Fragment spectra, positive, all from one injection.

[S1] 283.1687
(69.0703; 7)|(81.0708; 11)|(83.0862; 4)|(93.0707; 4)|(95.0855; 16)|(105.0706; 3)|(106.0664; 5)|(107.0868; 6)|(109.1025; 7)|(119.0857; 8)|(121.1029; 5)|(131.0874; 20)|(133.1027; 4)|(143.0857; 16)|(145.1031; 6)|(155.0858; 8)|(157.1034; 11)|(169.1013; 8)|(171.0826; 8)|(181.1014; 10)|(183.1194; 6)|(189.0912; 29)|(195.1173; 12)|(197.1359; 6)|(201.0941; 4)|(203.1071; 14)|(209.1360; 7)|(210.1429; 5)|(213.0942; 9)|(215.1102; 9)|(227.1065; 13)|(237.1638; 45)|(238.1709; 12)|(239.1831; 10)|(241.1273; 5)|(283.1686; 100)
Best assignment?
The ion is C19H23O2+. (p = 0.90). Elutes at 212 s.
Peak assignments: 69.0703 C5H9+ | 81.0708 C6H9+ | 83.0862 C6H11+ | 93.0707 C7H9+ (loss of C12H14O2) | 95.0855 C7H11+ (loss of C12H12O2) | 105.0706 C8H9+ (loss of C11H14O2) | 107.0868 C8H11+ (loss of C11H12O2) | 119.0857 C9H11+ (loss of C10H12O2) | 143.0857 C11H11+ (loss of C8H12O2) | 155.0858 C12H11+ (loss of C7H12O2) | 169.1013 C13H13+ (loss of C6H10O2) | 181.1014 C14H13+ (loss of C5H10O2) | 189.0912 C12H13O2+ (loss of C7H10) | 195.1173 C15H15+ (loss of C4H8O2) | 203.1071 C13H15O2+ (loss of C6H8) | 227.1065 C15H15O2+ (loss of C4H8) | 237.1638 C18H21+ (loss of CH2O2) | 238.1709 C18H22+• | 283.1686 precursor

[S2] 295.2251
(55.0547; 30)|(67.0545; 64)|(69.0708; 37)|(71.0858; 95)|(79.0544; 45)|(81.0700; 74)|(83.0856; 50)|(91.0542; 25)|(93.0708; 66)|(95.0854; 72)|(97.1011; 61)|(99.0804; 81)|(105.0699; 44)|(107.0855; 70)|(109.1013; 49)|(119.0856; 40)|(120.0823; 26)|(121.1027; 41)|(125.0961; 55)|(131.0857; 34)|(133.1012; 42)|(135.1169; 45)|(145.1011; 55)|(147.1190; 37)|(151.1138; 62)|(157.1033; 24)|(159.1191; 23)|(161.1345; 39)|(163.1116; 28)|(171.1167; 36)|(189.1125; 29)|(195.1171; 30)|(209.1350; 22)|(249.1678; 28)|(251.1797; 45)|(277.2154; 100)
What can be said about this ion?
Tentative: FA 18:3;O (C18H30O3, [M+H]+). The places of the oxygens and of any double bond are not determined. Class: fatty acid. Elutes at 211 s.
Peak assignments: 55.0547 C4H7+ | 67.0545 C5H7+ | 69.0708 C5H9+ | 71.0858 C5H11+ | 79.0544 C6H7+ | 81.0700 C6H9+ | 83.0856 C6H11+ | 91.0542 C7H7+ | 93.0708 C7H9+ | 95.0854 C7H11+ | 97.1011 C7H13+ (loss of C11H18O3) | 99.0804 C6H11O+ (loss of C12H20O2) | 105.0699 C8H9+ (loss of C10H22O3) | 107.0855 C8H11+ (loss of C10H20O3) | 109.1013 C8H13+ (loss of C10H18O3) | 119.0856 C9H11+ (loss of C9H20O3) | 125.0961 C8H13O+ (loss of C10H18O2) | 131.0857 C10H11+ (loss of C8H20O3) | 133.1012 C10H13+ (loss of C8H18O3) | 135.1169 C10H15+ (loss of C8H16O3) | 145.1011 C11H13+ (loss of C7H18O3) | 163.1116 C11H15O+ (loss of C7H16O2) | 277.2154 C18H29O2+ (loss of H2O)

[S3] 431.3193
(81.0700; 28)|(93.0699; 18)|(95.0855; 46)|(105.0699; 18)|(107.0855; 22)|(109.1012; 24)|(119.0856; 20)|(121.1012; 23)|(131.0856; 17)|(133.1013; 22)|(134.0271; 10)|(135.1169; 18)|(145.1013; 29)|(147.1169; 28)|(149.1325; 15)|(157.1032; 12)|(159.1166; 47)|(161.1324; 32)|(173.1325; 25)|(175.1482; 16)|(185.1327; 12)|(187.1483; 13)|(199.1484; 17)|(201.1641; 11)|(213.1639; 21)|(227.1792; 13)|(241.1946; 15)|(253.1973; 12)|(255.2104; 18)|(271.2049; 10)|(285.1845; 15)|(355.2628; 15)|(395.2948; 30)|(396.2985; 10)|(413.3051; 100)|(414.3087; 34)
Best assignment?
[M+H-2H2O]+ of C27H46O6: CC(CCCC(CO)C(=O)O)C1CCC2C3C(O)CC4CC(O)CCC4(C)C3CC(O)C12C, or an isomer much like it. Class: Steroids and steroid derivatives. (p = 0.90). Elutes at 243 s.
Candidates for C27H46O6 [M+H-2H2O]+, with the chance of each: CC(CCCC(CO)C(=O)O)C1CCC2C3C(O)CC4CC(O)CCC4(C)C3CC(O)C12C: 32% | CC(CCC(O)C(C)C(=O)O)C1CCC2C3C(O)CC4CC(O)CCC4(C)C3CC(O)C12C: 7% | CC(CC(O)CC(C)C1CCC2C3C(O)CC4CC(O)CCC4(C)C3CC(O)C12C)C(=O)O: 4% | something else: 57%
Peak assignments: 81.0700 C6H9+ | 93.0699 C7H9+ | 95.0855 C7H11+ | 105.0699 C8H9+ | 107.0855 C8H11+ | 109.1012 C8H13+ | 119.0856 C9H11+ | 121.1012 C9H13+ | 131.0856 C10H11+ | 133.1013 C10H13+ | 135.1169 C10H15+ | 145.1013 C11H13+ | 147.1169 C11H15+ | 149.1325 C11H17+ | 159.1166 C12H15+ | 161.1324 C12H17+ | 173.1325 C13H17+ | 175.1482 C13H19+ | 185.1327 C14H17+ | 187.1483 C14H19+ | 199.1484 C15H19+ | 201.1641 C15H21+ | 213.1639 C16H21+ | 227.1792 C17H23+ | 241.1946 C18H25+ (loss of C9H18O4) | 255.2104 C19H27+ (loss of C8H16O4) | 271.2049 C19H27O+ (loss of C8H16O3) | 285.1845 C19H25O2+ (loss of C8H18O2) | 355.2628 C24H35O2+ (loss of C3H8O2) | 395.2948 C27H39O2+ (loss of 2 H2O) | 413.3051 C27H41O3+ (loss of H2O)

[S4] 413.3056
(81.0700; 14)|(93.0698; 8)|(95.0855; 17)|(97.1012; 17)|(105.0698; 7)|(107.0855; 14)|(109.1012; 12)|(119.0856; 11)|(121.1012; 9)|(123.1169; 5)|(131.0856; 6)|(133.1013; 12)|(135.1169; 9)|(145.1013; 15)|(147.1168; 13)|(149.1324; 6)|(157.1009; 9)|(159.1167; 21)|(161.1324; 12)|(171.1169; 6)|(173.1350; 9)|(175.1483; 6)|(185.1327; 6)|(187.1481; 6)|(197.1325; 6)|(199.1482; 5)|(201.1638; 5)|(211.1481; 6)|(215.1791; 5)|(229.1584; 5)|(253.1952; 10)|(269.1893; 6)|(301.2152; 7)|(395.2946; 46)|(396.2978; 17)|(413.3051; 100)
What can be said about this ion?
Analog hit: trihydroxycholestanoic acid | CC(CCCC(C)C1CCC2C3C(O)CC4CC(O)CCC4(C)C3CC(O)C12C)C(=O)O | [M+H-2H2O]+ | delta -2.0157 | -H2. That gives C27H41O3+. The link is tentative. Elutes at 263 s.
Peak assignments: 93.0698 C7H9+ | 95.0855 C7H11+ | 105.0698 C8H9+ | 107.0855 C8H11+ | 109.1012 C8H13+ | 119.0856 C9H11+ | 121.1012 C9H13+ | 123.1169 C9H15+ | 131.0856 C10H11+ | 133.1013 C10H13+ | 135.1169 C10H15+ | 145.1013 C11H13+ | 147.1168 C11H15+ | 149.1324 C11H17+ | 157.1009 C12H13+ | 159.1167 C12H15+ | 161.1324 C12H17+ | 171.1169 C13H15+ | 175.1483 C13H19+ | 185.1327 C14H17+ | 187.1481 C14H19+ | 197.1325 C15H17+ | 199.1482 C15H19+ | 201.1638 C15H21+ | 211.1481 C16H19+ | 215.1791 C16H23+ (loss of C11H18O3) | 253.1952 C19H25+ (loss of C8H16O3) | 301.2152 C20H29O2+ (loss of C7H12O) | 395.2946 C27H39O2+ (loss of H2O) | 413.3051 precursor

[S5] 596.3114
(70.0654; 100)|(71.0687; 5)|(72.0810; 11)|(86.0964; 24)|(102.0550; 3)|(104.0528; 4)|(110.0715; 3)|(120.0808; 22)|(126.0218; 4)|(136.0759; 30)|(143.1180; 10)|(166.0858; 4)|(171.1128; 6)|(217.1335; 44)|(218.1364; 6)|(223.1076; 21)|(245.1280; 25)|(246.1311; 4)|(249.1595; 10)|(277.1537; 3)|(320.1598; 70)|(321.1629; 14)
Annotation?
The ion is C31H42N5O7+. Class: Polypeptides. (p = 0.93). Elutes at 172 s.
Peak assignments: 70.0654 C4H8N+ | 72.0810 C4H10N+ | 86.0964 C5H12N+ | 120.0808 C8H10N+ | 136.0759 C8H10NO+ | 143.1180 C7H15N2O+ | 171.1128 C8H15N2O2+ | 217.1335 C13H17N2O+ | 223.1076 C11H15N2O3+ | 245.1280 C14H17N2O2+ | 249.1595 C14H21N2O2+ | 320.1598 C16H22N3O4+

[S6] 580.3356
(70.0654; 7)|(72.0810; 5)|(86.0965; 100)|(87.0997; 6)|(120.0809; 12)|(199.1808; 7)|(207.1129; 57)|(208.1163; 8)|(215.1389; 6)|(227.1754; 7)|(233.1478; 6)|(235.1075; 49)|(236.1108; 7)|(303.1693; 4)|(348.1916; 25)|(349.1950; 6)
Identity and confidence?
C28H46N5O8+; most likely C28H45N5O8 as [M+H]+. No structure assigned. (p = 0.95). Elutes at 166 s.
Peak assignments: 70.0654 C4H8N+ | 72.0810 C4H10N+ | 86.0965 C5H12N+ | 120.0809 C8H10N+ | 199.1808 C11H23N2O+ | 207.1129 C11H15N2O2+ | 215.1389 C10H19N2O3+ | 227.1754 C12H23N2O2+ | 235.1075 C12H15N2O3+ | 348.1916 C18H26N3O4+

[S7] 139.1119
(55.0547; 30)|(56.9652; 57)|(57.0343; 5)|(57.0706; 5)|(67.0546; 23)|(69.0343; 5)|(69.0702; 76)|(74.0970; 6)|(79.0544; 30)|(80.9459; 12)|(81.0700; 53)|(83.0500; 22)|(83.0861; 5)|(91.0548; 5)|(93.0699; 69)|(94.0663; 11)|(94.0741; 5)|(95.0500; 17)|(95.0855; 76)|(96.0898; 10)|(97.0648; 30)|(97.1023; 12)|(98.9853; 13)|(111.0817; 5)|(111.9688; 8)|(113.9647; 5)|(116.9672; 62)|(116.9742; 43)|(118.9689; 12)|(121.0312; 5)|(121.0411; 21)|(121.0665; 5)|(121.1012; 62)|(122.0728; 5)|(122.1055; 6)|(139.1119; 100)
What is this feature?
C9H15O+; most likely C9H14O as [M+H]+. No structure assigned. (p = 0.73). Elutes at 174 s.
Candidates for C9H14O [M+H]+, with the chance of each: Trans,cis-2,6-Nonadienal, CCC=CCCC=CC=O: 6% | 2-prop-2-enylcyclohexan-1-one, C=CCC1CCCCC1=O: 4% | something else: 90%
Peak assignments: 55.0547 C4H7+ (loss of C5H8O) | 57.0343 C3H5O+ (loss of C6H10) | 57.0706 C4H9+ (loss of C5H6O) | 67.0546 C5H7+ (loss of C4H8O) | 69.0343 C4H5O+ (loss of C5H10) | 69.0702 C5H9+ (loss of C4H6O) | 79.0544 C6H7+ (loss of C3H8O) | 81.0700 C6H9+ (loss of C3H6O) | 83.0500 C5H7O+ (loss of C4H8) | 83.0861 C6H11+ (loss of C3H4O) | 91.0548 C7H7+ (loss of C2H8O) | 93.0699 C7H9+ (loss of C2H6O) | 95.0500 C6H7O+ (loss of C3H8) | 95.0855 C7H11+ (loss of C2H4O) | 97.0648 C6H9O+ (loss of C3H6) | 97.1023 C7H13+ (loss of C2H2O) | 111.0817 C7H11O+ (loss of C2H4) | 121.1012 C9H13+ (loss of H2O) | 139.1119 precursor

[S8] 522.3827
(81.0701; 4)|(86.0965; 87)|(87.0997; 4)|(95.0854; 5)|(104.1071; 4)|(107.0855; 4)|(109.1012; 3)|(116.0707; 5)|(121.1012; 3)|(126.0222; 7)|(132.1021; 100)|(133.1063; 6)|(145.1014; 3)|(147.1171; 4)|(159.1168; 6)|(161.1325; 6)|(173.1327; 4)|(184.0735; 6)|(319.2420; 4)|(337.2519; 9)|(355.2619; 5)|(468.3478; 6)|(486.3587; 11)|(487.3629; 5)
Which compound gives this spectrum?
C30H52NO6+; most likely C30H51NO6 as [M+H]+. No structure assigned. (p = 0.96). Elutes at 263 s.
Candidates for C30H51NO6 [M+H]+, with the chance of each: CC(C)CC(NC(=O)CCC(C)C1CCC2C3C(O)C(O)C4CC(O)CCC4(C)C3CCC12C)C(=O)O (in silico): 20% | Ile/Leu-gMCA, CCC(C)C(NC(=O)CCC(C)C1CCC2C3C(O)C(O)C4CC(O)CCC4(C)C3CCC12C)C(=O)O (in silico): 3% | something else: 77%
Peak assignments: 81.0701 C6H9+ | 86.0965 C5H12N+ | 95.0854 C7H11+ | 104.1071 C5H14NO+ | 107.0855 C8H11+ | 116.0707 C5H10NO2+ | 132.1021 C6H14NO2+ | 147.1171 C11H15+ | 159.1168 C12H15+ | 161.1325 C12H17+ | 468.3478 C30H46NO3+ (loss of 3 H2O) | 486.3587 C30H48NO4+ (loss of 2 H2O)

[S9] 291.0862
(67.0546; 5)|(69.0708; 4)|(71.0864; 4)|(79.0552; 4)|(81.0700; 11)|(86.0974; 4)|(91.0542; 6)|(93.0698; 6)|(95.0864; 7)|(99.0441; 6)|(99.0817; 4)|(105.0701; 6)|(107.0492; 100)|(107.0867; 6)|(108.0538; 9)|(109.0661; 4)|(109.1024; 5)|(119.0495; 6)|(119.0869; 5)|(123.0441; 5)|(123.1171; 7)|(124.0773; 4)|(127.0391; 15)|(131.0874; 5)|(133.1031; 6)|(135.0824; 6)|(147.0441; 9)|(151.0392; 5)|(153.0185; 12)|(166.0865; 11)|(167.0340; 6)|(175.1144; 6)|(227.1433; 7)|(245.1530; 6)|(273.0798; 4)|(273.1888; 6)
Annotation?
C15H15O6+; most likely C15H14O6 as [M+H]+. No structure assigned. (p = 0.99). Elutes at 179 s.
Candidates for C15H14O6 [M+H]+, with the chance of each: Nubigenol, O=C(c1c(O)cc(O)cc1O)C(O)Cc1ccc(O)cc1: 46% | something else: 54%
Peak assignments: 67.0546 C5H7+ | 69.0708 C5H9+ | 81.0700 C6H9+ | 91.0542 C7H7+ | 93.0698 C7H9+ (loss of C8H6O6) | 95.0864 C7H11+ (loss of C8H4O6) | 99.0441 C5H7O2+ (loss of C10H8O4) | 105.0701 C8H9+ (loss of C7H6O6) | 107.0492 C7H7O+ (loss of C8H8O5) | 107.0867 C8H11+ (loss of C7H4O6) | 119.0495 C8H7O+ (loss of C7H8O5) | 123.0441 C7H7O2+ (loss of C8H8O4) | 127.0391 C6H7O3+ (loss of C9H8O3) | 147.0441 C9H7O2+ (loss of C6H8O4) | 151.0392 C8H7O3+ (loss of C7H8O3) | 153.0185 C7H5O4+ (loss of C8H10O2) | 167.0340 C8H7O4+ (loss of C7H8O2)

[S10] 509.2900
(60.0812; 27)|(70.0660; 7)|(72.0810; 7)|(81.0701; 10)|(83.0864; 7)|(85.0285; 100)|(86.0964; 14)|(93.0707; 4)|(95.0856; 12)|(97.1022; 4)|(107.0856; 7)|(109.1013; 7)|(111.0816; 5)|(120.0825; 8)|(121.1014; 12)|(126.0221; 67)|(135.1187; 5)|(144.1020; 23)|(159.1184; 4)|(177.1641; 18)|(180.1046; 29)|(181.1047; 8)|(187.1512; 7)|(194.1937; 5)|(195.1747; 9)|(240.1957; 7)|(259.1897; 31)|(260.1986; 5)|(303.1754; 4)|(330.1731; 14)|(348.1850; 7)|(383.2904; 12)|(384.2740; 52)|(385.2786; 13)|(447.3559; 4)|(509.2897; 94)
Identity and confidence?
C23H45N2O8S+; most likely C23H44N2O8S as [M+H]+. No structure assigned. Class: Fatty Acyls. (p = 0.95). Elutes at 200 s.
Candidates for C23H44N2O8S [M+H]+, with the chance of each: C[N+](C)(C)CC(CC(=O)[O-])OC(=O)CCCCCCCCCCCCC(=O)NCCS(=O)(=O)O (in silico): 22% | something else: 78%
Peak assignments: 60.0812 C3H10N+ | 70.0660 C4H8N+ | 72.0810 C4H10N+ | 81.0701 C6H9+ | 83.0864 C6H11+ | 85.0285 C4H5O2+ | 86.0964 C5H12N+ | 93.0707 C7H9+ | 95.0856 C7H11+ | 97.1022 C7H13+ | 107.0856 C8H11+ | 109.1013 C8H13+ | 111.0816 C7H11O+ | 121.1014 C9H13+ | 126.0221 C2H8NO3S+ | 144.1020 C7H14NO2+ | 177.1641 C13H21+ | 180.1046 C7H18NO2S+ | 181.1047 C11H17S+ | 187.1512 C11H23S+ | 195.1747 C13H23O+ | 240.1957 C14H26NO2+ | 259.1897 C14H27O4+ | 303.1754 C14H27N2O3S+ | 330.1731 C16H28NO4S+ (loss of C7H17NO4) | 348.1850 C16H30NO5S+ (loss of C7H15NO3) | 383.2904 C21H39N2O4+ (loss of C2H6O4S) | 384.2740 C21H38NO5+ (loss of C2H7NO3S) | 509.2897 precursor

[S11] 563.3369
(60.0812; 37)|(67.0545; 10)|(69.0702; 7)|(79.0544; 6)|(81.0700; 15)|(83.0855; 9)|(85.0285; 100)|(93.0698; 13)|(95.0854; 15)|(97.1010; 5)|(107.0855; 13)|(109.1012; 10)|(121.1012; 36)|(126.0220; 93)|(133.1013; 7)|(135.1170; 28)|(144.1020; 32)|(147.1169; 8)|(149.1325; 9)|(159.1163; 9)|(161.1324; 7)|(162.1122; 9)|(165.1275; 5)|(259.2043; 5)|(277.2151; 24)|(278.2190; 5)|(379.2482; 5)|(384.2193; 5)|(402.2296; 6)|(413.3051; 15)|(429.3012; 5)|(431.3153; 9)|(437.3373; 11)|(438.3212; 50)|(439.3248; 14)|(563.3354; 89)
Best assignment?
C27H51N2O8S+; most likely C27H50N2O8S as [M+H]+. No structure assigned. (p = 0.95). Elutes at 242 s.
Candidates for C27H50N2O8S [M+H]+, with the chance of each: C[N+](C)(C)CC(CC(=O)[O-])OC(=O)CCCCCCCC=CCCCCCCCC(=O)NCCS(=O)(=O)O (in silico): 19% | something else: 81%
Peak assignments: 60.0812 C3H10N+ | 67.0545 C5H7+ | 69.0702 C5H9+ | 79.0544 C6H7+ | 81.0700 C6H9+ | 83.0855 C6H11+ | 85.0285 C4H5O2+ | 93.0698 C7H9+ | 95.0854 C7H11+ | 97.1010 C7H13+ | 107.0855 C8H11+ | 109.1012 C8H13+ | 121.1012 C9H13+ | 126.0220 C2H8NO3S+ | 133.1013 C10H13+ | 135.1170 C10H15+ | 144.1020 C7H14NO2+ | 147.1169 C11H15+ | 149.1325 C11H17+ | 159.1163 C12H15+ | 161.1324 C12H17+ | 162.1122 C7H16NO3+ | 165.1275 C11H17O+ | 259.2043 C18H27O+ | 277.2151 C18H29O2+ | 379.2482 C22H35O5+ (loss of C5H16N2O3S) | 384.2193 C20H34NO4S+ (loss of C7H17NO4) | 402.2296 C20H36NO5S+ (loss of C7H15NO3) | 429.3012 C24H45O4S+ (loss of C3H6N2O4) | 437.3373 C25H45N2O4+ (loss of C2H6O4S) | 438.3212 C25H44NO5+ (loss of C2H7NO3S) | 563.3354 precursor

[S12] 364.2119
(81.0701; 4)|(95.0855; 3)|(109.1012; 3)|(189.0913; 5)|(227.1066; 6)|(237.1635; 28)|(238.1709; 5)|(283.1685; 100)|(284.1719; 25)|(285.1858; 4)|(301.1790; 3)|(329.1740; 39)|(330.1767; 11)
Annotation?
C20H30NO5+; most likely C20H26O5 as [M+NH4]+. No structure assigned. Class: Prenol lipids. (p = 0.98). Elutes at 244 s.
Candidates for C20H26O5 [M+NH4]+, with the chance of each: CC(C(=O)O)c1ccc2c(c1)C(O)CC1C(C)(C(=O)O)CCCC21C (in silico): 8% | CC(CO)c1ccc2c(c1)C(=O)CC1C(C)(C(=O)O)CCC(O)C21C: 5% | something else: 87%
Peak assignments: 189.0913 C12H13O2+ (loss of C8H17NO3) | 237.1635 C18H21+ (loss of C2H9NO5) | 283.1685 C19H23O2+ (loss of CH7NO3) | 329.1740 C20H25O4+ (loss of H2O + NH3)

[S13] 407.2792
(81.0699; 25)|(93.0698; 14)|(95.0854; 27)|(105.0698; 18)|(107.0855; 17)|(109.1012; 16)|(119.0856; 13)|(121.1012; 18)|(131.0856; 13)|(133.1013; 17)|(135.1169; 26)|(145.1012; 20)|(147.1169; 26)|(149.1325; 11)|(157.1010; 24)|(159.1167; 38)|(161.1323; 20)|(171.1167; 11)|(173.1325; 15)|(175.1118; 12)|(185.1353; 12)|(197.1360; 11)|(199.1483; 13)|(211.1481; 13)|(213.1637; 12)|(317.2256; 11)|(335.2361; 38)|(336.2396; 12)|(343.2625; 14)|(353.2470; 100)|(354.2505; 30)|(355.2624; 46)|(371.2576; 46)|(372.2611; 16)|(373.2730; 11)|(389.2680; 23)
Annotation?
[M+H]+ of C24H38O5; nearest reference CC(CCC(=O)O)C1CCC2C3C(=O)C(O)C4CC(O)CCC4(C)C3CCC12C, or a close isomer. Elutes at 253 s.
Peak assignments: 81.0699 C6H9+ | 93.0698 C7H9+ | 95.0854 C7H11+ | 105.0698 C8H9+ | 107.0855 C8H11+ | 109.1012 C8H13+ | 119.0856 C9H11+ | 121.1012 C9H13+ | 131.0856 C10H11+ | 133.1013 C10H13+ | 135.1169 C10H15+ | 145.1012 C11H13+ | 147.1169 C11H15+ | 149.1325 C11H17+ | 157.1010 C12H13+ | 159.1167 C12H15+ | 161.1323 C12H17+ | 171.1167 C13H15+ | 173.1325 C13H17+ | 175.1118 C12H15O+ | 199.1483 C15H19+ | 211.1481 C16H19+ (loss of C8H20O5) | 317.2256 C24H29+ (loss of H10O5) | 335.2361 C24H31O+ (loss of H8O4) | 343.2625 C23H35O2+ (loss of CH2O2 + H2O) | 353.2470 C24H33O2+ (loss of 3 H2O) | 371.2576 C24H35O3+ (loss of 2 H2O) | 389.2680 C24H37O4+ (loss of H2O)

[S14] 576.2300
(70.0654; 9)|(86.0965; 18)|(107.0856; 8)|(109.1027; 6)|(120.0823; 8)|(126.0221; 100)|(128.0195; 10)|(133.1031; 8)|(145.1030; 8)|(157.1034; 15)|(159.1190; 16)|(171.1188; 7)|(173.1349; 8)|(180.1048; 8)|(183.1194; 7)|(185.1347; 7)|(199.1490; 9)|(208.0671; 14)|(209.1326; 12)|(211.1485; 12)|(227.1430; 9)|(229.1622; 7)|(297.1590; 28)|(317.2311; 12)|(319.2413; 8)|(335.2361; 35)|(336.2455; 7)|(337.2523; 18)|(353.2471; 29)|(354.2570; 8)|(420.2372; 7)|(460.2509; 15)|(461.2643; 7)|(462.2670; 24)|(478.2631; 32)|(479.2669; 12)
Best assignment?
The ion is C26H42NO9S2+. Class: Steroids and steroid derivatives. (p = 0.99). Elutes at 213 s.
Peak assignments: 70.0654 C4H8N+ | 86.0965 C5H12N+ | 107.0856 C8H11+ | 126.0221 C2H8NO3S+ | 128.0195 CH6NO6+ | 157.1034 C9H17S+ | 159.1190 C9H19S+ | 173.1349 C10H21S+ | 180.1048 C7H18NO2S+ | 183.1194 C11H19S+ | 185.1347 C11H21S+ | 199.1490 C15H19+ | 209.1326 C16H17+ | 211.1485 C16H19+ | 227.1430 C16H19O+ | 229.1622 C13H25OS+ | 319.2413 C24H31+ | 335.2361 C24H31O+ | 337.2523 C24H33O+ | 353.2471 C24H33O2+ | 460.2509 C22H38NO9+ (loss of C4H4S2) | 462.2670 C22H40NO9+ (loss of C4H2S2) | 478.2631 C26H40NO5S+ (loss of H2O4S)

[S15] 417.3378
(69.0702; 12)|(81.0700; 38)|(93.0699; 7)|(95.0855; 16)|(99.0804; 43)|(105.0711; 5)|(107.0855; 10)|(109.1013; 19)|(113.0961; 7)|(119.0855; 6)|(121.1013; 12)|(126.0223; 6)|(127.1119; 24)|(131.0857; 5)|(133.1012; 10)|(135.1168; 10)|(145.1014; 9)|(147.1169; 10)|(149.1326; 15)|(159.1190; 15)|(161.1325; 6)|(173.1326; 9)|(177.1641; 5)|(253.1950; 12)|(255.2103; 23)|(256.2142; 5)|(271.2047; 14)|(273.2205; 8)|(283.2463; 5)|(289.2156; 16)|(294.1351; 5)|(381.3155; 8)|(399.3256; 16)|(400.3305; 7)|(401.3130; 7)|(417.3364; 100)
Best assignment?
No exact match. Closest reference: 24-oxocholesterol (LMST01010133), CC(C)C(=O)CCC(C)C1CCC2C3CC=C4CC(O)CCC4(C)C3CCC12C ([M+H]+ 401.3414), shifted by +15.9949 (+O). So [M+H]+ of C27H44O3. The scaffold is a hypothesis. Elutes at 220 s.
Peak assignments: 69.0702 C5H9+ | 81.0700 C6H9+ | 93.0699 C7H9+ | 95.0855 C7H11+ | 105.0711 C8H9+ | 107.0855 C8H11+ | 109.1013 C8H13+ | 119.0855 C9H11+ | 121.1013 C9H13+ | 127.1119 C8H15O+ | 133.1012 C10H13+ | 135.1168 C10H15+ | 145.1014 C11H13+ | 147.1169 C11H15+ | 149.1326 C11H17+ | 161.1325 C12H17+ | 173.1326 C13H17+ | 177.1641 C13H21+ | 255.2103 C19H27+ (loss of C8H18O3) | 271.2047 C19H27O+ (loss of C8H18O2) | 273.2205 C19H29O+ (loss of C8H16O2) | 289.2156 C19H29O2+ (loss of C8H16O) | 381.3155 C27H41O+ (loss of 2 H2O) | 399.3256 C27H43O2+ (loss of H2O) | 417.3364 precursor

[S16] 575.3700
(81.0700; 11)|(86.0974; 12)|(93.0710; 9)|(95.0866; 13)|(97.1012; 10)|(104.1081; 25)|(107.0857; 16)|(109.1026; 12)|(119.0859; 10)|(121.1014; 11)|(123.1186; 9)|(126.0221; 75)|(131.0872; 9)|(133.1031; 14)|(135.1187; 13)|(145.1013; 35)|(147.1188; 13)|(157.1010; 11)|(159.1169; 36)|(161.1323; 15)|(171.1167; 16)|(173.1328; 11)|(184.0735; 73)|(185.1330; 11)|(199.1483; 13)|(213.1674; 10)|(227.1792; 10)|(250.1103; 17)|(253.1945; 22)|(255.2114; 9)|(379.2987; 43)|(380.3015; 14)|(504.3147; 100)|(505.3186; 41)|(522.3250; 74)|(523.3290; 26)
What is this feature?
Formula C29H51NO7S ([M+NH4]+), rings plus double bonds: 5. No structure assigned. Elutes at 252 s.
Peak assignments: 81.0700 C6H9+ | 86.0974 C5H12N+ | 93.0710 C7H9+ | 95.0866 C7H11+ | 97.1012 C7H13+ | 104.1081 C5H14NO+ | 107.0857 C8H11+ | 119.0859 C9H11+ | 121.1014 C9H13+ | 126.0221 C2H8NO3S+ | 145.1013 C11H13+ | 157.1010 C12H13+ | 159.1169 C12H15+ | 161.1323 C12H17+ | 171.1167 C13H15+ | 173.1328 C13H17+ | 184.0735 C9H12O4+• | 185.1330 C14H17+ | 199.1483 C15H19+ | 213.1674 C13H25S+ | 227.1792 C17H23+ | 250.1103 C10H20NO4S+ | 253.1945 C19H25+ | 255.2114 C19H27+ | 504.3147 C29H46NO4S+ (loss of H9NO3) | 522.3250 C29H48NO5S+ (loss of 2 H2O + NH3)

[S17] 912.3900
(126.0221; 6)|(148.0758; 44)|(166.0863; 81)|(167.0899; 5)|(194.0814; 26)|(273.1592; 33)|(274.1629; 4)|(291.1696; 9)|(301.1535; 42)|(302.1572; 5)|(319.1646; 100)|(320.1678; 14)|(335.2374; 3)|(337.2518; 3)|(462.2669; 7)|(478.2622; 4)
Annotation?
Unknown. Elutes at 184 s.

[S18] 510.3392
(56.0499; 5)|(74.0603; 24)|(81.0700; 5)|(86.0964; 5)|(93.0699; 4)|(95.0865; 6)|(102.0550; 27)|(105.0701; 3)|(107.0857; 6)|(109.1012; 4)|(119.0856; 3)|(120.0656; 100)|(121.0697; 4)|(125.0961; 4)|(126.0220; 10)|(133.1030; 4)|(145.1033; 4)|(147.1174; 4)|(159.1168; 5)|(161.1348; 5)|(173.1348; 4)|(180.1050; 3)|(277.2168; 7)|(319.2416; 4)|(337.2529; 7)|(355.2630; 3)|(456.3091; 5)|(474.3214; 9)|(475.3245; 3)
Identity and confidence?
C28H48NO7+; most likely C28H47NO7 as [M+H]+. No structure assigned. Class: Steroids and steroid derivatives. (p = 0.86). Elutes at 215 s.
Candidates for C28H47NO7 [M+H]+, with the chance of each: Thr-bMCA, CC(O)C(NC(=O)CCC(C)C1CCC2C3C(O)C(O)C4CC(O)CCC4(C)C3CCC12C)C(=O)O (in silico): 8% | Thr-CA, CC(O)C(NC(=O)CCC(C)C1CCC2C3C(O)CC4CC(O)CCC4(C)C3CC(O)C12C)C(=O)O: 5% | something else: 87%
Peak assignments: 56.0499 C3H6N+ | 74.0603 C3H8NO+ | 81.0700 C6H9+ | 86.0964 C5H12N+ | 95.0865 C7H11+ | 102.0550 C4H8NO2+ | 107.0857 C8H11+ | 120.0656 C4H10NO3+ | 125.0961 C8H13O+ | 159.1168 C12H15+ | 277.2168 C18H29O2+ | 456.3091 C28H42NO4+ (loss of 3 H2O) | 474.3214 C28H44NO5+ (loss of 2 H2O)

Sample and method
Organism or sample type: Mus musculus
Mass spectrometer: Q Exactive
Preparation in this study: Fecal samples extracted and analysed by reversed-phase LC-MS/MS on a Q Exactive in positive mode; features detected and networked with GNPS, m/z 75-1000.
Medium: high-fat diet
Genotype: Ldlr knockout
Method: RPLC positive mode Q Exactive
Treatment: intermittent hypoxia and hypercapnia
Material: feces
Time: age 11.5 weeks
Health: obstructive sleep apnea model
Dataset: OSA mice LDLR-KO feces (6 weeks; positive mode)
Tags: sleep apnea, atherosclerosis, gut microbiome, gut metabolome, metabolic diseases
